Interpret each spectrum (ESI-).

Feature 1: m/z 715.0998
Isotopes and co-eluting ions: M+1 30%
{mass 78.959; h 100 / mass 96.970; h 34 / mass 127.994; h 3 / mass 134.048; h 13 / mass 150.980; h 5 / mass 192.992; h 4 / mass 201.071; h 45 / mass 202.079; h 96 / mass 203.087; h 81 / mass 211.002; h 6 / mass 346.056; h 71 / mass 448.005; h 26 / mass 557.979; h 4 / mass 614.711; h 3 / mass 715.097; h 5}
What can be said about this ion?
The ion is C20H26N10NaO14P2-. Another ion of the same compound would help confirm this. (p = 0.96). Observed at 314 s. Collision energy 40.
Assigned peaks: 78.959 O3P- | 96.970 H2O4P- | 134.048 C5H4N5- | 150.980 C3H4O5P- | 715.097 C20H26N10NaO14P2- precursor

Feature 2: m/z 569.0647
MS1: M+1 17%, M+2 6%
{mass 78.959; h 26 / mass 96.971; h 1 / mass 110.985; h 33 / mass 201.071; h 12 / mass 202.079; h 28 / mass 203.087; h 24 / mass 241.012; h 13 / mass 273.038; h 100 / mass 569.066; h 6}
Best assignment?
The ion is C14H28NaO18P2-. Another ion of the same compound would help confirm this. (p = 0.94). Observed at 320 s. Collision energy 40.
Assigned peaks: 78.959 O3P- | 569.066 C14H28NaO18P2- precursor

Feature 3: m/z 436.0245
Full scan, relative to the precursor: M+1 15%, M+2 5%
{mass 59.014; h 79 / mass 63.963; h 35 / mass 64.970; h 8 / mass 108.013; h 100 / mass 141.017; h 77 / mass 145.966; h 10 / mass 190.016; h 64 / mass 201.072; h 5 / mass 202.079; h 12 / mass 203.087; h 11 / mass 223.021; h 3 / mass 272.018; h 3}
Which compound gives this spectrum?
No confident match or formula. Observed at 254 s. Collision energy 40.

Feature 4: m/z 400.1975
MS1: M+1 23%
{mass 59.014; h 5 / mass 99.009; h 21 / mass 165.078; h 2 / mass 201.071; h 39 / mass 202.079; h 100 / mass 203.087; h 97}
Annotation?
Best formula C19H31NO8 as [M-H]-; not identified further. Observed at 176 s. Collision energy 40.
Assigned peaks: 59.014 C2H3O2- | 99.009 C4H3O3-

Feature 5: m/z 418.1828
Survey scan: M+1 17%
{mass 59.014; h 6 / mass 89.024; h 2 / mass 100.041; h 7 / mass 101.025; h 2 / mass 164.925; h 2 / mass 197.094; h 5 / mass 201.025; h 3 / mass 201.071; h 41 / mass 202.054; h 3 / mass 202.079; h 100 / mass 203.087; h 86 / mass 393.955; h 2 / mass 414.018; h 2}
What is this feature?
Best formula C17H29N3O9 as [M-H]-; not identified further. Observed at 280 s. Collision energy 40.
Assigned peaks: 59.014 C2H3O2- | 100.041 C4H6NO2- | 197.094 C9H13N2O3-

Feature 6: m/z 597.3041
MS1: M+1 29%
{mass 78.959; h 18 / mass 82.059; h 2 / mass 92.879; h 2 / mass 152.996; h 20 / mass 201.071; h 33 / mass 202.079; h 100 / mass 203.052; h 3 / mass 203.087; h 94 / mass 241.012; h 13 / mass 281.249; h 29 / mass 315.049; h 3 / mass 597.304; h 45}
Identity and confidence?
Level 3: LPI 18:1 | C27H51O12P | [M-H]-. Observed at 84 s. Collision energy 40.
Assigned peaks: 78.959 O3P- | 152.996 C3H6O5P- | 241.012 C6H10O8P- | 281.249 C18H33O2- | 597.304 C27H50O12P- precursor

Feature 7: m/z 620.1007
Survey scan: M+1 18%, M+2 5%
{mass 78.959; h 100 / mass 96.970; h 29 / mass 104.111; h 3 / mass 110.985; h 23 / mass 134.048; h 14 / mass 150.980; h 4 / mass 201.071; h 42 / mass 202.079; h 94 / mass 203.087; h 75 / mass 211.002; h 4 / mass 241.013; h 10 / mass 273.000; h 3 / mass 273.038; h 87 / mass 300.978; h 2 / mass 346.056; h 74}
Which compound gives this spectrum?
C17H28N5O16P2- fits the precursor and fragments; [M-H]- of C17H29N5O16P2. Structure not assigned. Observed at 320 s. Collision energy 40.
Assigned peaks: 78.959 O3P- | 96.970 H2O4P- | 110.985 CH4O4P- | 134.048 C5H4N5-

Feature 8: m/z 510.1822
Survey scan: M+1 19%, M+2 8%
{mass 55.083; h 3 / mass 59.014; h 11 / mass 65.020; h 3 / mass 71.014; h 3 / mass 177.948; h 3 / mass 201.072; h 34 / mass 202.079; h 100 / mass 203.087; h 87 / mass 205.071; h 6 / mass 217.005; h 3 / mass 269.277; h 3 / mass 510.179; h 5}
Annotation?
Formula only (level 4): ion C20H32NO14-; adduct uncertain. Observed at 220 s. Collision energy 40.
Assigned peaks: 59.014 C2H3O2- | 205.071 C8H13O6- | 510.179 C20H32NO14- precursor

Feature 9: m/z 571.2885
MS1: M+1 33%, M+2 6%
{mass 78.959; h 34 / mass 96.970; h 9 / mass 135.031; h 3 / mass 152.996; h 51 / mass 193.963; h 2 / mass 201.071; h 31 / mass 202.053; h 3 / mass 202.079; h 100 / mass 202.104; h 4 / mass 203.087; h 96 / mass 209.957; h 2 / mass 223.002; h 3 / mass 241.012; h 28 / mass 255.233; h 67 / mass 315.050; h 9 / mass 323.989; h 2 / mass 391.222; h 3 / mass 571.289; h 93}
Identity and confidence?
Fragments are those of a lysophosphatidylinositol. Mass fits LPI 16:0, C25H49O12P, as [M-H]-. Observed at 84 s. Collision energy 40.
Assigned peaks: 78.959 O3P- | 96.970 H2O4P- | 152.996 C3H6O5P- | 241.012 C6H10O8P- | 255.233 C16H31O2- | 571.289 C25H48O12P- precursor

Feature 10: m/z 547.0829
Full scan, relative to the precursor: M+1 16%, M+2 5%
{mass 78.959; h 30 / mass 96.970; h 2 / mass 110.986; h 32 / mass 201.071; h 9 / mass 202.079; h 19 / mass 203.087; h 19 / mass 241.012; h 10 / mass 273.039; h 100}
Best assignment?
The ion is C14H29O18P2-. (p = 0.96). Observed at 320 s. Collision energy 40.
Assigned peaks: 78.959 O3P- | 110.986 CH4O4P- | 241.012 C6H10O8P- | 273.039 C7H14O9P-

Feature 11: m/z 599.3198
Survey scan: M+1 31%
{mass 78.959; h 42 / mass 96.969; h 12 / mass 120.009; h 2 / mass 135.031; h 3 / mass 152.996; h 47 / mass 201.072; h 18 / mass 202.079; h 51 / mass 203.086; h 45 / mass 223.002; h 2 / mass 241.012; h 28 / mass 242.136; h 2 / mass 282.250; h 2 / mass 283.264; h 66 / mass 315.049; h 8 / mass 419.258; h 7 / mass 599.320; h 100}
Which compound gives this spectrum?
Level 3: LPI 18:0 | C27H53O12P | [M-H]-. Branching and the place of the chain on the backbone are not determined. Observed at 85 s. Collision energy 40.
Assigned peaks: 78.959 O3P- | 96.969 H2O4P- | 152.996 C3H6O5P- | 241.012 C6H10O8P- | 283.264 C18H35O2- | 315.049 C9H16O10P- | 419.258 C21H40O6P- | 599.320 C27H52O12P- precursor

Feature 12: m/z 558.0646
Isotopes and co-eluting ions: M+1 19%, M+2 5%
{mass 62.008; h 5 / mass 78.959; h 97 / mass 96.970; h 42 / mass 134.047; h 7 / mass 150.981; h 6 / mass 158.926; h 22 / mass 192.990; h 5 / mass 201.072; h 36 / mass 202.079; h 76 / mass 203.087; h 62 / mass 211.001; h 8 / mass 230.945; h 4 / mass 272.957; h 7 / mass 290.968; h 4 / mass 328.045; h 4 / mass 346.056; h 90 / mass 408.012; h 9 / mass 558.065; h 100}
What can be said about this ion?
Formula C15H23N5O14P2, ion [M-H]-. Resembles Adenosine 5'-diphosphoribose (C1(COP(=O)(O)OP(=O)(O)OCC2OC(n3cnc4c(N)ncnc43)C(O)C2O)OC(O)C(O)C1O) but not peak for peak; possibly an isomer. Alternative with the same formula: Nc1ncnc2c1ncn2C1OC(COP(=O)(O)OP(=O)(O)OCC(O)C(O)C(O)C=O)C(O)C1O. Belongs to Purine nucleotides. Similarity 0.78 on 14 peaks. Observed at 331 s. Collision energy 30.
Assigned peaks: 78.959 O3P- | 96.970 H2O4P- | 134.047 C5H4N5- | 192.990 C5H6O6P- | 211.001 C5H8O7P- | 272.957 C5H7O9P2- | 346.056 C10H13N5O7P- | 408.012 C10H12N5O9P2- | 558.065 C15H22N5O14P2- precursor

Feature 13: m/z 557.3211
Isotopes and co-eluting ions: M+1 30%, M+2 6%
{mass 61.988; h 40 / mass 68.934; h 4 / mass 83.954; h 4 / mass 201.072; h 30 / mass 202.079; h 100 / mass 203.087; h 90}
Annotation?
Formula only (level 4): ion C23H46FN4O10-; adduct uncertain. Observed at 95 s. Collision energy 40.

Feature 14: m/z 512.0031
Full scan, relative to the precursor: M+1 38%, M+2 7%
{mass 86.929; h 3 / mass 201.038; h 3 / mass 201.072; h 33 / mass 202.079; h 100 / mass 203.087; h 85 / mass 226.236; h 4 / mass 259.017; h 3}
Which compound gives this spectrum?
Unassigned. Observed at 168 s. Collision energy 40.

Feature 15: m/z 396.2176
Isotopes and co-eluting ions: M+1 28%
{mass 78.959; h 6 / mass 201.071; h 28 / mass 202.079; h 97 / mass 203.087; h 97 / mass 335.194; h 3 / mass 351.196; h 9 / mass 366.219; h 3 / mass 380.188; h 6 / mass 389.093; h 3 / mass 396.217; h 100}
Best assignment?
Ion C24H30NO4-; neutral C24H31NO4, RDBE 10; structure open. Observed at 62 s. Collision energy 40.
Assigned peaks: 351.196 C23H27O3- | 380.188 C23H26NO4- | 396.217 C24H30NO4- precursor

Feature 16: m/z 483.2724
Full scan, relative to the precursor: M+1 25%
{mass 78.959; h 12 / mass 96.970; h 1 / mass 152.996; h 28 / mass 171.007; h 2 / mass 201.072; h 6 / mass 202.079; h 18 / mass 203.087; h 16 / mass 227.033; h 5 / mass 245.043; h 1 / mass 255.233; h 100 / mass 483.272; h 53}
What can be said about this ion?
[M-H]- of LPG 16:0, C22H45O9P (rule-based lipid annotation). Observed at 35 s. Collision energy 40.
Assigned peaks: 78.959 O3P- | 152.996 C3H6O5P- | 227.033 C6H12O7P- | 255.233 C16H31O2- | 483.272 C22H44O9P- precursor

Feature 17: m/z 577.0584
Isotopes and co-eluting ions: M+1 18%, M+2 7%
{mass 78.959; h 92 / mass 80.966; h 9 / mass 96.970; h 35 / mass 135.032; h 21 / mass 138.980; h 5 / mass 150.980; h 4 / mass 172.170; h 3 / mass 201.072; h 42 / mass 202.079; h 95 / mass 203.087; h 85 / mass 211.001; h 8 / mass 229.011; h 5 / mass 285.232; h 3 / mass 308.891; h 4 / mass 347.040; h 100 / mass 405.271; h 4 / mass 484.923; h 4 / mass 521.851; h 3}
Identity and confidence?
C15H23N4O16P2- fits the precursor and fragments; [M-H]- of C15H24N4O16P2. Structure not assigned. Observed at 334 s. Collision energy 40.
Assigned peaks: 78.959 O3P- | 96.970 H2O4P- | 135.032 C5H3N4O- | 138.980 C2H4O5P- | 150.980 C3H4O5P- | 211.001 C5H8O7P- | 347.040 C10H12N4O8P-

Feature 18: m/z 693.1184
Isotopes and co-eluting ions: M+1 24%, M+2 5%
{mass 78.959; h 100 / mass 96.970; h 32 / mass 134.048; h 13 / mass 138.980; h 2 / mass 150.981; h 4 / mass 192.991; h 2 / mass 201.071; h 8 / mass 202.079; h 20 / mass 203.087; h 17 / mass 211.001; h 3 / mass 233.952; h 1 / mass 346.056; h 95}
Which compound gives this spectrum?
The ion is C20H27N10O14P2-. Likely class: Purine nucleotides. (p = 0.98). Observed at 313 s. Collision energy 40.
Assigned peaks: 78.959 O3P- | 96.970 H2O4P- | 134.048 C5H4N5-

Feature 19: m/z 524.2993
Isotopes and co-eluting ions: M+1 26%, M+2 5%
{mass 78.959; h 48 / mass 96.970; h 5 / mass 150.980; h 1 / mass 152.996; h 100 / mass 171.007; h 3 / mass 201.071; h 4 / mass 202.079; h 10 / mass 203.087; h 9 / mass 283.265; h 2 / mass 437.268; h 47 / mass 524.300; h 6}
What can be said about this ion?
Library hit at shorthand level: LPS 18:0 | C24H48NO9P | [M-H]-. The spectrum gives chain length, not branching or attachment site. Class: lysophosphatidylserine. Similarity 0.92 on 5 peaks. Observed at 70 s. Collision energy 40.
Assigned peaks: 78.959 O3P- | 152.996 C3H6O5P- | 171.007 C3H8O6P- | 437.268 C21H42O7P- | 524.300 C24H47NO9P- precursor

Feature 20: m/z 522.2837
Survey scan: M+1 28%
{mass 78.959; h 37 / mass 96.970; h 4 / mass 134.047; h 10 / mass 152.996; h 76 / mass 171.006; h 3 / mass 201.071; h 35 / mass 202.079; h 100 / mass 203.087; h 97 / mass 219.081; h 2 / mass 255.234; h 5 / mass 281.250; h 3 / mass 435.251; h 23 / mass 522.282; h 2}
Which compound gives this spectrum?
[M-H]- of LPS 18:1, C24H46NO9P. (p = 0.93). Observed at 72 s. Collision energy 40.
Assigned peaks: 78.959 O3P- | 152.996 C3H6O5P- | 435.251 C21H40O7P- | 522.282 C24H45NO9P- precursor

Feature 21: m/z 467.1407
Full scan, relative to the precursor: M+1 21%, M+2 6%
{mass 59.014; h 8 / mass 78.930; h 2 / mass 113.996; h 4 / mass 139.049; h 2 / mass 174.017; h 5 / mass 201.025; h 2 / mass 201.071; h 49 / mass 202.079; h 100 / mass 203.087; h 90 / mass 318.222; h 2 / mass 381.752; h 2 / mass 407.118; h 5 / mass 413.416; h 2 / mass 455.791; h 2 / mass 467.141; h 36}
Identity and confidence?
The ion is best explained as C18H27O14-. Observed at 259 s. Collision energy 40.
Assigned peaks: 59.014 C2H3O2- | 407.118 C16H23O12- | 467.141 C18H27O14- precursor

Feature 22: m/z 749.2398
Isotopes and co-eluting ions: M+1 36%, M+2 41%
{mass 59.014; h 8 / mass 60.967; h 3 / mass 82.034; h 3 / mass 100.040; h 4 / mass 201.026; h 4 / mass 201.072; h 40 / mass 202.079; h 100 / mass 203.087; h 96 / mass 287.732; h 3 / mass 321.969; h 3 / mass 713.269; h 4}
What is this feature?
Precursor ion composition C23H43F2N4O21-; no structure assigned. Observed at 284 s. Collision energy 40.
Assigned peaks: 59.014 C2H3O2- | 100.040 C4H6NO2-

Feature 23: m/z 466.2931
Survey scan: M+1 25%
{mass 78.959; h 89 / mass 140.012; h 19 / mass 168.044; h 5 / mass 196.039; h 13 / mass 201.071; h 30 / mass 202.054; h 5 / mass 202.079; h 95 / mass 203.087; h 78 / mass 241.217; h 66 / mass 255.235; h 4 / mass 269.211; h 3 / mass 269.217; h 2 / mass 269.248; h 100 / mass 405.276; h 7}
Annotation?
Level 3: LPE 17:0 | C22H46NO7P | [M-H]-. Observed at 40 s. Collision energy 40.
Assigned peaks: 78.959 O3P- | 140.012 C2H7NO4P- | 168.044 C4H11NO4P- | 196.039 C5H11NO5P- | 241.217 C15H29O2- | 269.248 C17H33O2-

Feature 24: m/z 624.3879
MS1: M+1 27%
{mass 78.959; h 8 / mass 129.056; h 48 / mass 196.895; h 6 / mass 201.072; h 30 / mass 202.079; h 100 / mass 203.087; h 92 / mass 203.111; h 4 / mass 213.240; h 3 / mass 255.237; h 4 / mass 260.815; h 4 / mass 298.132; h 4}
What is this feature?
Formula only (level 4): ion C30H59NO10P-; adduct uncertain. Observed at 53 s. Collision energy 40.
Assigned peaks: 78.959 O3P- | 129.056 C6H9O3-

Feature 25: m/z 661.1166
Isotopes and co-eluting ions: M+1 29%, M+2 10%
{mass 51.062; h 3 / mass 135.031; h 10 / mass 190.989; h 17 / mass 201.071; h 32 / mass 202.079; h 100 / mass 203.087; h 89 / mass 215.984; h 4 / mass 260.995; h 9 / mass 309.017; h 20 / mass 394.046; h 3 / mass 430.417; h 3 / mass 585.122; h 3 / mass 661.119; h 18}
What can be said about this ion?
No confident match or formula. Observed at 117 s. Collision energy 40.

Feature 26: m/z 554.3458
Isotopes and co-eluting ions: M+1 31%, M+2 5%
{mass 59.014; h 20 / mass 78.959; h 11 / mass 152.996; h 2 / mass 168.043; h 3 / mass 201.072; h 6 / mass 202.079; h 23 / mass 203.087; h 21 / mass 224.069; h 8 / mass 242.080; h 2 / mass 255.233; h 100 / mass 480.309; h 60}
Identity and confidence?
The ion is C26H53NO9P-. Likely class: Glycerophospholipids. (p = 1.00). Observed at 37 s. Collision energy 40.
Assigned peaks: 59.014 C2H3O2- | 78.959 O3P- | 224.069 C7H15NO5P- | 255.233 C16H31O2- | 480.309 C23H47NO7P-

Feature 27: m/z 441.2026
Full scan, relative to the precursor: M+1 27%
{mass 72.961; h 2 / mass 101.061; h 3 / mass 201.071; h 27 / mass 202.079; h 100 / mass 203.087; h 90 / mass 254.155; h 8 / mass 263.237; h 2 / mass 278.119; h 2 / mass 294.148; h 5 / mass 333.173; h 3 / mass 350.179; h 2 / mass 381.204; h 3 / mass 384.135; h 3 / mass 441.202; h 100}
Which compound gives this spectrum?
Formula C24H30N2O6 ([M-H]-), rings plus double bonds: 11. No structure assigned. Observed at 70 s. Collision energy 40.
Assigned peaks: 254.155 C17H20NO- | 441.202 C24H29N2O6- precursor

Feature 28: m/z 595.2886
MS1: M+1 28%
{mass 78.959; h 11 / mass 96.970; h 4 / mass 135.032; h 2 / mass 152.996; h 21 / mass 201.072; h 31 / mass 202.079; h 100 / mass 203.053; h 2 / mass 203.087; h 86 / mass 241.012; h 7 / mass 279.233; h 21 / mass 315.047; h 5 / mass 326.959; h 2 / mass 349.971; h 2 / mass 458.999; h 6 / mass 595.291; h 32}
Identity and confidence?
LPI 18:2, C27H49O12P, [M-H]-; lysophosphatidylinositol by its class-specific fragments. Double-bond position and branching are not determined. Observed at 84 s. Collision energy 40.
Assigned peaks: 78.959 O3P- | 96.970 H2O4P- | 152.996 C3H6O5P- | 241.012 C6H10O8P- | 279.233 C18H31O2- | 595.291 C27H48O12P- precursor

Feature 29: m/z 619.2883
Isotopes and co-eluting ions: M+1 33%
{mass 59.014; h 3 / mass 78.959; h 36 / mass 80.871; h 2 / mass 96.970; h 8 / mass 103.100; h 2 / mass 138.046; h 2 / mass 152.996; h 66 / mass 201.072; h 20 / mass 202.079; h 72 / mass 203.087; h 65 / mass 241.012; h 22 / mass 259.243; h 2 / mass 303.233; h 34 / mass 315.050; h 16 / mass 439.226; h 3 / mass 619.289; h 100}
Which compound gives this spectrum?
lysophosphatidylinositol; LPI 20:4; C29H49O12P; [M-H]-. Observed at 64 s. Collision energy 40.
Assigned peaks: 59.014 C2H3O2- | 78.959 O3P- | 96.970 H2O4P- | 152.996 C3H6O5P- | 241.012 C6H10O8P- | 303.233 C20H31O2- | 315.050 C9H16O10P- | 439.226 C23H36O6P- | 619.289 C29H48O12P- precursor

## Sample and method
Acquired on: Thermo Orbitrap Exploris 120
Run type: pooled QC
Run details: material: Colon; chromatography: HILIC; Premier ZHILIC column (2.1 × 100 mm, 1.7 μm)
Project: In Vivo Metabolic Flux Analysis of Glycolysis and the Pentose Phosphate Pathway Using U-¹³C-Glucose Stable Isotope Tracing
